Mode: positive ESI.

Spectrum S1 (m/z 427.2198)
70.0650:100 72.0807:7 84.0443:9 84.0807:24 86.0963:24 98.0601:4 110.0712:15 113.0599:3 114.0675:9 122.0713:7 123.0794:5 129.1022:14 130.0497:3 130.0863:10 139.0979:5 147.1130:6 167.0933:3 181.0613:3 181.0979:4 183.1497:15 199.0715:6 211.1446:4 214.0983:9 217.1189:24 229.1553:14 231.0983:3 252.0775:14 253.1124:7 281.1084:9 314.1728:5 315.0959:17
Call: Likely formula C19H30N4O7 ([M+H]+, ion C19H31N4O7+). Estimated probability 0.96. Elutes at 2.7 min.
Peak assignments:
- 70.0650: C4H8N+
- 72.0807: C4H10N+
- 84.0443: C4H6NO+
- 84.0807: C5H10N+
- 86.0963: C5H12N+
- 110.0712: C5H8N3+
- 122.0713: C6H8N3+
- 129.1022: C6H13N2O+
- 130.0863: C6H12NO2+
- 139.0979: C6H11N4+
- 147.1130: C6H15N2O2+
- 183.1497: C10H19N2O+
- 199.0715: C8H11N2O4+
- 211.1446: C11H19N2O2+
- 214.0983: C12H12N3O+
- 217.1189: C9H17N2O4+
- 229.1553: C11H21N2O3+ (loss of C8H10N2O4)
- 252.0775: C16H12O3+•
- 281.1084: C8H17N4O7+ (loss of C11H14)

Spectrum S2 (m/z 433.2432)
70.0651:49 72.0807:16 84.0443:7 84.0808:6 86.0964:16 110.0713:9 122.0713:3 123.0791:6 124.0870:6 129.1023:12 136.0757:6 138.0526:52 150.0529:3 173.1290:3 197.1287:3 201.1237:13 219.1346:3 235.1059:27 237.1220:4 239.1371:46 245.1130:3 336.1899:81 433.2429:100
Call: Likely formula C20H34N4O5 ([M+Na]+, ion C20H34N4NaO5+). Estimated probability 0.92. Elutes at 2.6 min.
Possible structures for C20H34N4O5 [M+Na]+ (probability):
- 0.34 CC(C)C(N)C(=O)NC(C(=O)N1CCCC1C(=O)N1CCCC1C(=O)O)C(C)C
- 0.66 something else
Peak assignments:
- 70.0651: C4H8N+
- 72.0807: C4H10N+
- 84.0443: C4H6NO+
- 84.0808: C5H10N+
- 86.0964: C5H12N+
- 110.0713: C5H8N3+
- 122.0713: C6H8N3+
- 124.0870: C6H10N3+
- 129.1023: C6H13N2O+
- 136.0757: C8H10NO+
- 138.0526: C5H9NNaO2+
- 197.1287: C10H17N2O2+
- 201.1237: C9H17N2O3+
- 219.1346: C9H19N2O4+
- 235.1059: C10H16N2NaO3+ (loss of C10H18N2O2)
- 237.1220: C10H18N2NaO3+ (loss of C10H16N2O2)
- 239.1371: C10H20N2NaO3+ (loss of C10H14N2O2)
- 336.1899: C15H27N3NaO4+ (loss of C5H7NO)
- 433.2429: C20H34N4NaO5+ precursor

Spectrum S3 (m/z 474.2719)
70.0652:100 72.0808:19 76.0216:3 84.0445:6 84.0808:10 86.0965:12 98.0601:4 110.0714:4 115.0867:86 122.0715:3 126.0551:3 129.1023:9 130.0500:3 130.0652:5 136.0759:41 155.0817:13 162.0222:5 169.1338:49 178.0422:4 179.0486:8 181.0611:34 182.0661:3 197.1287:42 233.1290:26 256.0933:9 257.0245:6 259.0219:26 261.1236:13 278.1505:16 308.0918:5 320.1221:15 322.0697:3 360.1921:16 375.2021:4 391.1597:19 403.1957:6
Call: Likely formula C24H35N5O5 ([M+H]+, ion C24H36N5O5+). Estimated probability 0.96. Elutes at 2.8 min.
Possible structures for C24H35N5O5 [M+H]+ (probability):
- 0.06 CC(C)C(N)C(=O)N1CCCC1C(=O)NC(Cc1ccc(O)cc1)C(=O)N1CCCC1C(N)=O (in silico)
- 0.04 CC(C)C(NC(=O)C1CCCN1C(=O)C(N)Cc1ccc(O)cc1)C(=O)N1CCCC1C(N)=O
- 0.90 something else
Peak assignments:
- 70.0652: C4H8N+
- 72.0808: C4H10N+
- 84.0445: C4H6NO+
- 84.0808: C5H10N+
- 86.0965: C5H12N+
- 98.0601: C5H8NO+
- 115.0867: C5H11N2O+
- 129.1023: C6H13N2O+
- 130.0652: C9H8N+
- 136.0759: C8H10NO+
- 155.0817: C7H11N2O2+
- 169.1338: C9H17N2O+
- 179.0486: C13H7O+
- 181.0611: C8H9N2O3+
- 197.1287: C10H17N2O2+
- 233.1290: C13H17N2O2+
- 256.0933: C10H14N3O5+
- 261.1236: C14H17N2O3+
- 278.1505: C14H20N3O3+ (loss of C10H16N2O2)
- 360.1921: C19H26N3O4+ (loss of C5H10N2O)

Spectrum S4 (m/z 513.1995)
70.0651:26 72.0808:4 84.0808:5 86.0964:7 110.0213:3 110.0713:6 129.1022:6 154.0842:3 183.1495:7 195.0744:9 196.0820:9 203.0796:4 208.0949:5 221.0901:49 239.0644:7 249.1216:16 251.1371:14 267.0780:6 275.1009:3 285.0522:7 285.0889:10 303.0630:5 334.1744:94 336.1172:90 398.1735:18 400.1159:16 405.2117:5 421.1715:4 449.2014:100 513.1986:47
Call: Likely formula C20H34N4O8S ([M+Na]+, ion C20H34N4NaO8S+). Estimated probability 0.97. Elutes at 2.6 min.
Peak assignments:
- 70.0651: C4H8N+
- 72.0808: C4H10N+
- 84.0808: C5H10N+
- 86.0964: C5H12N+
- 110.0713: C5H8N3+
- 129.1022: C6H13N2O+
- 183.1495: C10H19N2O+
- 195.0744: C7H12N2NaO3+
- 196.0820: C6H14NO6+
- 208.0949: C9H15NNaO3+
- 221.0901: C9H14N2NaO3+
- 249.1216: C11H18N2NaO3+
- 251.1371: C11H20N2NaO3+
- 285.0522: C9H14N2NaO5S+
- 334.1744: C15H25N3NaO4+ (loss of C5H9NO4S)
- 336.1172: C13H19N3NaO6+ (loss of C7H15NO2S)
- 449.2014: C19H30N4NaO7+ (loss of CH4OS)
- 513.1986: C20H34N4NaO8S+ precursor

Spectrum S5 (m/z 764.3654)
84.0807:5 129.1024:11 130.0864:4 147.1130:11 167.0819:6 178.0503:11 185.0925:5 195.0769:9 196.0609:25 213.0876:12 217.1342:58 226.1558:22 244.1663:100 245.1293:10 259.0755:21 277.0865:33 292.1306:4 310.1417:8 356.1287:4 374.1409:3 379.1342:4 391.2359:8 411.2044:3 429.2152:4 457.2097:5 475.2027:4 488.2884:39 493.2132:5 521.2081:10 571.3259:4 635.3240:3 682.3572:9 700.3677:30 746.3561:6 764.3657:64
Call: Likely formula C35H53N7O10S ([M+H]+, ion C35H54N7O10S+). Estimated probability 0.95. Elutes at 2.6 min.
Possible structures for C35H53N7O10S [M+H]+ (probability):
- 0.23 CS(=O)CCC(NC(=O)C(N)CCC(=O)O)C(=O)N1CCCC1C(=O)NC(Cc1ccccc1)C(=O)N1CCCC1C(=O)NC(CCCCN)C(=O)O (in silico)
- 0.77 something else
Peak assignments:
- 84.0807: C5H10N+
- 129.1024: C6H13N2O+
- 147.1130: C6H15N2O2+
- 167.0819: C8H11N2O2+
- 185.0925: C8H13N2O3+
- 195.0769: C9H11N2O3+
- 217.1342: C13H17N2O+
- 226.1558: C11H20N3O2+
- 244.1663: C11H22N3O3+
- 245.1293: C14H17N2O2+
- 310.1417: C15H16N7O+
- 746.3561: C35H52N7O9S+ (loss of H2O)
- 764.3657: C35H54N7O10S+ precursor

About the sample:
Source: Escherichia coli
MS platform: Orbitrap ID-X
Preparation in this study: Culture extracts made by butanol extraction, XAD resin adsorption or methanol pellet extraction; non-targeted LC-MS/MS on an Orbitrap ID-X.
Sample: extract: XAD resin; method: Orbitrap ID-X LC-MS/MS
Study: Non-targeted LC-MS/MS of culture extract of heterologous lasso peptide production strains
